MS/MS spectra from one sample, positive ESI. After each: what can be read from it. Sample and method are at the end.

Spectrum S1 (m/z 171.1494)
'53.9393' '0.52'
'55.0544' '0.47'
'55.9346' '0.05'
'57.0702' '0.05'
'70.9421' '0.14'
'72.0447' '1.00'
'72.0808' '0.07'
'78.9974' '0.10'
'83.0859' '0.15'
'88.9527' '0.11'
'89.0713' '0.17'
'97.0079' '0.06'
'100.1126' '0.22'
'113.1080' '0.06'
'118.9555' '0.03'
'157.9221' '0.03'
C9H19N2O+; most likely C9H18N2O as [M+H]+. No structure assigned. Confidence 0.91. It comes off at 2.5 min.
Chance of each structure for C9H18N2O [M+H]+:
  32% 3-Cyclohexyl-1,1-dimethylurea, CN(C)C(=O)NC1CCCCC1
  68% none of these
Fragment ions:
  m/z 113.1080 C6H13N2+
  m/z 100.1126 C6H14N+
  m/z 89.0713 C3H9N2O+
  m/z 83.0859 C6H11+
  m/z 72.0808 C4H10N+
  m/z 72.0447 C3H6NO+
  m/z 57.0702 C4H9+
  m/z 55.0544 C4H7+

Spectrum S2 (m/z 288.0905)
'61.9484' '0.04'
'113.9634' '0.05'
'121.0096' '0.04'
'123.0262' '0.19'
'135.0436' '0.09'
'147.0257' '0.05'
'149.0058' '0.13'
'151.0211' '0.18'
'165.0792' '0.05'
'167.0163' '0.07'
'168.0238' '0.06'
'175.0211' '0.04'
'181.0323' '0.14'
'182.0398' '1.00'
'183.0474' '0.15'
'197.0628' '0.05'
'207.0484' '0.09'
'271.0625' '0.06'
Composition C12H18NO5S+; not identified further. Class: Phenols. Confidence 0.91. It comes off at 2.6 min.
Fragment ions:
  m/z 271.0625 C12H15O5S+
  m/z 197.0628 C10H13O2S+
  m/z 183.0474 C9H11O2S+
  m/z 182.0398 C9H10O2S+•
  m/z 181.0323 C9H9O2S+
  m/z 175.0211 C10H7OS+
  m/z 167.0163 C8H7O2S+
  m/z 151.0211 C8H7OS+
  m/z 149.0058 C8H5OS+
  m/z 147.0257 C9H7S+
  m/z 135.0436 C8H7O2+
  m/z 123.0262 C7H7S+
  m/z 113.9634 C3NO2S+

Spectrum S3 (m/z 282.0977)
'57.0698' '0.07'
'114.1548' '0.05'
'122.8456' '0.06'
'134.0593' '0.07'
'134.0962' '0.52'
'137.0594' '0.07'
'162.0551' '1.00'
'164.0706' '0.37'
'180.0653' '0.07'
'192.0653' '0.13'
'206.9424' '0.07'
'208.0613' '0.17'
C13H16NO6+; most likely C13H15NO6 as [M+H]+. No structure assigned. Confidence 0.82. It comes off at 2.6 min.
Chance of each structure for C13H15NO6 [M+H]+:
  42% CCOC(=O)C1(O)C(O)=Nc2cc(OC)cc(OC)c21
  58% none of these
Fragment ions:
  m/z 192.0653 C10H10NO3+
  m/z 180.0653 C9H10NO3+
  m/z 164.0706 C9H10NO2+
  m/z 162.0551 C9H8NO2+
  m/z 137.0594 C8H9O2+
  m/z 134.0962 C9H12N+
  m/z 134.0593 C8H8NO+
  m/z 57.0698 C4H9+

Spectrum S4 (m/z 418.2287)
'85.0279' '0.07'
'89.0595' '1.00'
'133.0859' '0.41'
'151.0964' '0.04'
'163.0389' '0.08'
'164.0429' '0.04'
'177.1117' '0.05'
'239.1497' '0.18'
C16H36NO11+; most likely C16H32O11 as [M+NH4]+. No structure assigned. Class: Organooxygen compounds. Confidence 0.97. It comes off at 2.6 min.
Chance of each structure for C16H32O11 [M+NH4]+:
  20% OCCOCCOCCOCCOCCOC1OC(CO)C(O)C(O)C1O (in silico)
  80% none of these
Fragment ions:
  m/z 239.1497 C10H23O6+
  m/z 177.1117 C8H17O4+
  m/z 163.0389 C9H7O3+
  m/z 151.0964 C6H15O4+
  m/z 133.0859 C6H13O3+
  m/z 89.0595 C4H9O2+
  m/z 85.0279 C4H5O2+

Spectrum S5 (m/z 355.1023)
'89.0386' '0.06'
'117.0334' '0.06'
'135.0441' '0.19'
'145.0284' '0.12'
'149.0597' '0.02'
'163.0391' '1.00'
Chlorogenic Acid, C16H18O9, [M+H]+, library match (level 2). SMILES O=C(C=Cc1ccc(O)c(O)c1)OC1CC(O)(C(=O)O)CC(O)C1O The isomer Cryptochlorogenic acid (O=C(C=Cc1ccc(O)c(O)c1)OC1C(O)CC(O)(C(=O)O)CC1O) fits about as well. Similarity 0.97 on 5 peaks. It comes off at 2.7 min.
Fragment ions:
  m/z 163.0391 C9H7O3+
  m/z 145.0284 C9H5O2+
  m/z 135.0441 C8H7O2+
  m/z 117.0334 C8H5O+
  m/z 89.0386 C7H5+

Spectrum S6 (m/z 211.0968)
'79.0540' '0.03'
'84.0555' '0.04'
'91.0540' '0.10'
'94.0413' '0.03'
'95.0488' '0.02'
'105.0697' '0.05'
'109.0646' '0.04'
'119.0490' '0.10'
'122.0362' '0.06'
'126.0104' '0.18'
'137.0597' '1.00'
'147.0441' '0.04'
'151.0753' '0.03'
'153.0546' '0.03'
Composition C11H15O4+; not identified further. Class: Phenols. Confidence 1.00. It comes off at 2.8 min.
Fragment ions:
  m/z 137.0597 C8H9O2+
  m/z 119.0490 C8H7O+
  m/z 105.0697 C8H9+
  m/z 91.0540 C7H7+

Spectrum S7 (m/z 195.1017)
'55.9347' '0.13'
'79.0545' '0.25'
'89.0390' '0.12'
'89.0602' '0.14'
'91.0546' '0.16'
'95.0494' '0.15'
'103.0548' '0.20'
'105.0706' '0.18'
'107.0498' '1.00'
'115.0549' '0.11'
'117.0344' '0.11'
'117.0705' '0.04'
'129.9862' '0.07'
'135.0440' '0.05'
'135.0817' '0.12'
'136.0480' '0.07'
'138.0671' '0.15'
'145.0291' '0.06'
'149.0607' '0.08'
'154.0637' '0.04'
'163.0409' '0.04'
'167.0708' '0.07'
C11H15O3+; most likely C11H14O3 as [M+H]+. No structure assigned. Confidence 0.96. It comes off at 2.8 min.
Fragment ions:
  m/z 167.0708 C9H11O3+
  m/z 138.0671 C8H10O2+•
  m/z 135.0440 C8H7O2+
  m/z 117.0705 C9H9+
  m/z 117.0344 C8H5O+
  m/z 115.0549 C9H7+
  m/z 107.0498 C7H7O+
  m/z 105.0706 C8H9+
  m/z 103.0548 C8H7+
  m/z 95.0494 C6H7O+
  m/z 91.0546 C7H7+
  m/z 89.0390 C7H5+
  m/z 79.0545 C6H7+

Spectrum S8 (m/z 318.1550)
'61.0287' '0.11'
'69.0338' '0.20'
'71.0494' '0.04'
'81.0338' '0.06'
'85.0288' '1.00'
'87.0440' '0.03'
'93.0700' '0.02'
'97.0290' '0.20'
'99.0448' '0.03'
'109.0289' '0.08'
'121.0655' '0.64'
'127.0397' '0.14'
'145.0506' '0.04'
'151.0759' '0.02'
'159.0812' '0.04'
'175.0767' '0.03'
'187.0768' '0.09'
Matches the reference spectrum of Salidroside. Formula C14H20O7, ion [M+NH4]+, structure OCC1OC(OCCc2ccc(O)cc2)C(O)C(O)C1O. The spectrum does not separate it from 2-[4-(2-hydroxyethyl)phenoxy]-6-(hydroxymethyl)oxane-3,4,5-triol (OCCc1ccc(OC2OC(CO)C(O)C(O)C2O)cc1). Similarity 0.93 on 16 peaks. It comes off at 2.9 min.
Fragment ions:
  m/z 159.0812 C11H11O+
  m/z 151.0759 C9H11O2+
  m/z 127.0397 C6H7O3+
  m/z 121.0655 C8H9O+
  m/z 109.0289 C6H5O2+
  m/z 99.0448 C5H7O2+
  m/z 97.0290 C5H5O2+
  m/z 93.0700 C7H9+
  m/z 87.0440 C4H7O2+
  m/z 85.0288 C4H5O2+
  m/z 81.0338 C5H5O+
  m/z 71.0494 C4H7O+
  m/z 69.0338 C4H5O+
  m/z 61.0287 C2H5O2+

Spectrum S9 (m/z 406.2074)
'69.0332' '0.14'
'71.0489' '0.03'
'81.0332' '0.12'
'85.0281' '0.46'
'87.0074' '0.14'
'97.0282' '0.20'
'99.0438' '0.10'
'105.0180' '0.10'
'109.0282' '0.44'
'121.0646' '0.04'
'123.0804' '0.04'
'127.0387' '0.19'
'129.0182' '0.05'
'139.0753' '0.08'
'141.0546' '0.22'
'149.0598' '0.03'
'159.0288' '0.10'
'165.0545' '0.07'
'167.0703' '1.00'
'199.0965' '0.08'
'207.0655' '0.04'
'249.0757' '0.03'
C18H32NO9+; most likely C18H28O9 as [M+NH4]+. No structure assigned. Confidence 0.90. It comes off at 2.9 min.
Fragment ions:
  m/z 199.0965 C10H15O4+
  m/z 167.0703 C9H11O3+
  m/z 165.0545 C9H9O3+
  m/z 159.0288 C6H7O5+
  m/z 141.0546 C7H9O3+
  m/z 139.0753 C8H11O2+
  m/z 129.0182 C5H5O4+
  m/z 127.0387 C6H7O3+
  m/z 121.0646 C8H9O+
  m/z 109.0282 C6H5O2+
  m/z 105.0180 C3H5O4+
  m/z 99.0438 C5H7O2+
  m/z 97.0282 C5H5O2+
  m/z 87.0074 C3H3O3+
  m/z 85.0281 C4H5O2+
  m/z 81.0332 C5H5O+
  m/z 69.0332 C4H5O+

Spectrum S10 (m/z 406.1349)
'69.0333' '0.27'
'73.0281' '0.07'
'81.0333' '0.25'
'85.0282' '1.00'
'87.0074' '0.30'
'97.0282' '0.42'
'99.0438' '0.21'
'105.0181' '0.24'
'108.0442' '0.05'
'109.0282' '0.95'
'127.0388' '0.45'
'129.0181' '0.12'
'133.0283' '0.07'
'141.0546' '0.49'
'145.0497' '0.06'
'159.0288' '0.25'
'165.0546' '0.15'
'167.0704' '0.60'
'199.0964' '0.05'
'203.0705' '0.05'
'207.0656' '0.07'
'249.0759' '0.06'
C16H24NO11+; most likely C16H20O11 as [M+NH4]+. No structure assigned. Class: Organooxygen compounds. Confidence 0.95. It comes off at 2.9 min.
Chance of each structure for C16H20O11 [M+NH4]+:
  13% COc1cc(OC2OC(COC(=O)CC(=O)O)C(O)C(O)C2O)ccc1O (in silico)
  87% none of these
Fragment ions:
  m/z 249.0759 C13H13O5+
  m/z 207.0656 C11H11O4+
  m/z 203.0705 C12H11O3+
  m/z 199.0964 C10H15O4+
  m/z 167.0704 C9H11O3+
  m/z 165.0546 C9H9O3+
  m/z 159.0288 C6H7O5+
  m/z 145.0497 C6H9O4+
  m/z 141.0546 C7H9O3+
  m/z 133.0283 C8H5O2+
  m/z 129.0181 C5H5O4+
  m/z 127.0388 C6H7O3+
  m/z 109.0282 C6H5O2+
  m/z 105.0181 C3H5O4+
  m/z 99.0438 C5H7O2+
  m/z 97.0282 C5H5O2+
  m/z 87.0074 C3H3O3+
  m/z 85.0282 C4H5O2+
  m/z 81.0333 C5H5O+
  m/z 73.0281 C3H5O2+
  m/z 69.0333 C4H5O+

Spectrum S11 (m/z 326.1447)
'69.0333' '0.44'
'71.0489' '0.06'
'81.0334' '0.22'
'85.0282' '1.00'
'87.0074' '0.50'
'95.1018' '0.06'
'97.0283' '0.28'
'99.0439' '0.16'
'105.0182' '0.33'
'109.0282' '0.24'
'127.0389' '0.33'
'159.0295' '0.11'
Composition C12H24NO9+; not identified further. Class: Organooxygen compounds. Confidence 1.00. It comes off at 2.9 min.
Fragment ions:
  m/z 159.0295 C6H7O5+
  m/z 127.0389 C6H7O3+
  m/z 109.0282 C6H5O2+
  m/z 105.0182 C3H5O4+
  m/z 99.0439 C5H7O2+
  m/z 97.0283 C5H5O2+
  m/z 87.0074 C3H3O3+
  m/z 85.0282 C4H5O2+
  m/z 81.0334 C5H5O+
  m/z 71.0489 C4H7O+
  m/z 69.0333 C4H5O+

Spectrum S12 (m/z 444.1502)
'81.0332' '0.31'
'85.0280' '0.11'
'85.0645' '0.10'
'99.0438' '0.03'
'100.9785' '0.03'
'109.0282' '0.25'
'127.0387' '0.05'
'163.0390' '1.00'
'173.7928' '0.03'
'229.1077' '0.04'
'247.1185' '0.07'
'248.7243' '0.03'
C19H26NO11+; most likely C19H22O11 as [M+NH4]+. No structure assigned. Confidence 0.72. It comes off at 2.9 min.
Fragment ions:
  m/z 163.0390 C9H7O3+
  m/z 127.0387 C6H7O3+
  m/z 109.0282 C6H5O2+
  m/z 85.0645 C5H9O+
  m/z 85.0280 C4H5O2+
  m/z 81.0332 C5H5O+

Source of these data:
Species: Piper
Mass spectrometer: Orbitrap ID-X
Preparation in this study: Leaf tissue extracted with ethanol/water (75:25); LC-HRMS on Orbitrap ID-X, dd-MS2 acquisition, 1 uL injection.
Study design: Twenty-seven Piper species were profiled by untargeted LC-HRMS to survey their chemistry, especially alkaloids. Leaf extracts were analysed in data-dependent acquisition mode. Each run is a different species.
Extract: ethanol/water 75:25
Material: leaf
Method: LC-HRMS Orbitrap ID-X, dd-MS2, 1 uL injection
Title: Piper Plants LC-HRMS Screening
